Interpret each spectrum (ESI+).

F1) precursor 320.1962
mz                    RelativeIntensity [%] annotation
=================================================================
99.0804               9                     C6H11O+
130.0653              14                    C9H8N+
146.0602              9                     C9H8NO+
159.0916              59                    C10H11N2+
188.0708              100                   C11H10NO2+
189.0742              12
205.0973              64                    C11H13N2O2+
229.1335              39                    C14H17N2O+ (loss of C3H9NO2)
257.1282              12                    C15H17N2O2+ (loss of C2H9NO)
275.1391              39                    C15H19N2O3+ (loss of C2H7N)
Assignment: Likely formula C17H22N2O3 ([M+NH4]+, ion C17H26N3O3+). Likely class: Carboxylic acids and derivatives. Estimated probability 0.97. RT = 203 s.
Possible structures for C17H22N2O3 [M+NH4]+ (probability): 2-(hexanoylamino)-3-(1H-indol-3-yl)propanoic acid, CCCCCC(=O)NC(Cc1c[nH]c2ccccc12)C(=O)O (in silico), p=0.17; 3-(1H-indol-3-yl)-2-(3-methylpentanoylamino)propanoic acid, CCC(C)CC(=O)NC(Cc1c[nH]c2ccccc12)C(=O)O, p=0.04; 3-(1H-indol-3-yl)-2-(4-methylpentanoylamino)propanoic acid, CC(C)CCC(=O)NC(Cc1c[nH]c2ccccc12)C(=O)O (in silico), p=0.04; not listed, p=0.75

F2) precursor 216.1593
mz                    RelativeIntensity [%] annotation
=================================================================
72.0810               100                   C4H10N+
80.9480               62
81.0700               44                    C6H9+
82.0734               4
86.0965               21                    C5H12N+
90.9766               15
118.0863              65                    C5H12NO2+ (loss of C6H10O)
132.1022              11                    C6H14NO2+ (loss of C5H8O)
170.1539              7                     C10H20NO+ (loss of CH2O2)
176.9721              5
Assignment: Likely formula C11H21NO3 ([M+H]+, ion C11H22NO3+). Likely class: Carboxylic acids and derivatives. Estimated probability 0.99. RT = 211 s.
Possible structures for C11H21NO3 [M+H]+ (probability): 2-(4-methylpentanoylamino)pentanoic acid, CCCC(NC(=O)CCC(C)C)C(=O)O, p=0.18; not listed, p=0.82

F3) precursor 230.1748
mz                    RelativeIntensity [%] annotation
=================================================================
72.0811               10
119.0859              9                     C9H11+
121.1014              36                    C9H13+
137.0963              37                    C9H13O+ (loss of C3H11NO2)
149.1326              21                    C11H17+ (loss of CH7NO3)
177.1276              55                    C12H17O+ (loss of 2 H2O + NH3)
195.1383              100                   C12H19O2+ (loss of H2O + NH3)
196.1420              11
212.1649              12                    C12H22NO2+ (loss of H2O)
213.1486              13                    C12H21O3+ (loss of NH3)
Assignment: Likely formula C12H20O3 ([M+NH4]+, ion C12H24NO3+). Likely class: Lactones. Estimated probability 0.95. RT = 216 s

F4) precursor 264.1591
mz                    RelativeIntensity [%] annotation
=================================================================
74.0966               3
80.9479               4
81.0700               23
82.9451               3
120.0810              100                   C8H10N+ phenylalanine immonium
121.0842              8
128.9536              11
149.0598              4                     C9H9O2+ from *C(Cc1ccccc1)C(=O)O
166.0863              70                    C9H12NO2+ from *NC(Cc1ccccc1)C(=O)O
167.0899              6
Assignment: Level 2: Phe-C6:0 | C15H21NO3 | [M+H]+ | CCCCCC(=O)NC(Cc1ccccc1)C(=O)O. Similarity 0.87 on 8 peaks. RT = 240 s

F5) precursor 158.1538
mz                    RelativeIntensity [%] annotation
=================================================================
57.0703               8                     C4H9+
72.0810               8                     C4H10N+ (loss of C5H10O)
90.9766               8
97.0076               6
98.0965               4                     C6H12N+ (loss of C3H8O)
102.0914              40                    C5H12NO+ (loss of C4H8)
106.9920              12
112.1121              5                     C7H14N+ (loss of C2H6O)
125.0027              12
158.1539              100                   C9H20NO+ (precursor)
Assignment: Ion formula C9H20NO+; adduct and structure open. Estimated probability 1.00. RT = 244 s

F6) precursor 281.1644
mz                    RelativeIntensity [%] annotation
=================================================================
57.0704               7                     C4H9+
82.9451               20
91.8891               12
146.0606              15                    C9H8NO+
147.0681              10                    C9H9NO+•
188.1076              16                    C12H14NO+ (loss of C6H7N)
225.1021              67                    C14H13N2O+ (loss of C4H8)
238.1102              21                    C15H14N2O+•
239.1179              39                    C15H15N2O+ (loss of C3H6)
281.1647              100                   C18H21N2O+ (precursor)
Assignment: Best ion formula, uncertain: C18H21N2O+. Estimated probability 0.73. RT = 265 s

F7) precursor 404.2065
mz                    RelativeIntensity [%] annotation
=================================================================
69.0339               11                    C4H5O+
80.9479               4
91.8880               4
93.0702               7                     C7H9+
105.0699              100                   C8H9+
106.0734              10
119.0496              4
121.0650              43                    C8H9O+
129.0551              8                     C6H9O3+
147.0654              4
Assignment: Likely formula C22H26O6 ([M+NH4]+, ion C22H30NO6+). Estimated probability 0.95. RT = 265 s.
Possible structures for C22H26O6 [M+NH4]+ (probability): Cc1ccc(C2OC3COC(c4ccc(C)cc4)OC3C(C(O)CO)O2)cc1, p=0.47; Cc1ccc(C2OCC(C(O)C(O)C3COC(c4ccc(C)cc4)O3)O2)cc1, p=0.09; Cc1ccccc1C1OC2COC(c3ccccc3C)OC2C(C(O)CO)O1, p=0.04; Cc1ccc(C2OCC(C3OC(c4ccc(C)cc4)OC3C(O)CO)O2)cc1, p=0.03; not listed, p=0.37

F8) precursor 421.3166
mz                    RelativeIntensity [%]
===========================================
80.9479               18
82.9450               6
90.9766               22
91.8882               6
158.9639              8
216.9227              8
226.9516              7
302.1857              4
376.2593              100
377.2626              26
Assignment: No annotation. RT = 280 s

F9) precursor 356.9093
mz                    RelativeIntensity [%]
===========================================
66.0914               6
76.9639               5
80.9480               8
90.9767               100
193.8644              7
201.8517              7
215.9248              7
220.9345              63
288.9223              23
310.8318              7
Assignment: No confident match or formula. RT = 283 s

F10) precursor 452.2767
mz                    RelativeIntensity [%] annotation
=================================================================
67.0546               8                     C5H7+
69.0702               13                    C5H9+
81.0700               11                    C6H9+
83.0856               8                     C6H11+
95.0856               10                    C7H11+
97.1013               7                     C7H13+
121.1013              9                     C9H13+
135.1171              6                     C10H15+
311.2579              100                   C19H35O3+
312.2610              21
Assignment: lysophosphatidylethanolamine; LPE 16:1; C21H42NO7P; [M+H]+. Double-bond position and branching are not determined. RT = 289 s

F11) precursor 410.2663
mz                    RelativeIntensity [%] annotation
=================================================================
69.0702               4
84.0809               12                    C5H10N+
155.0104              8                     C3H8O5P+
238.2529              100                   C16H32N+
239.2563              19
256.2634              48                    C16H34NO+
257.2668              10
336.2296              5                     C16H35NO4P+ (loss of C3H6O2)
392.2558              16                    C19H39NO5P+ (loss of H2O)
410.2665              16                    C19H41NO6P+ (precursor)
Assignment: Lipid LPE O-14:1 (C19H40NO6P, [M+H]+); chains and positions are not fixed. Estimated probability 0.94. RT = 292 s

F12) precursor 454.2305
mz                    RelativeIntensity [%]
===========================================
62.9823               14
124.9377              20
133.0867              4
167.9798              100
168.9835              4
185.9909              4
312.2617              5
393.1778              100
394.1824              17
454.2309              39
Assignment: Unknown. RT = 292 s

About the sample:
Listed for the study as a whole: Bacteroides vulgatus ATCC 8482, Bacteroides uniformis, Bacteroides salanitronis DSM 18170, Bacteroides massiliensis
MS platform: Q Exactive
Preparation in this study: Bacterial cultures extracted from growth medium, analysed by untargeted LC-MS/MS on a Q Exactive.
Run details: time: 72 h; material: bacterial culture; strain: Fusobacterium mortiferum; treatment: no bile acids (control)
Project: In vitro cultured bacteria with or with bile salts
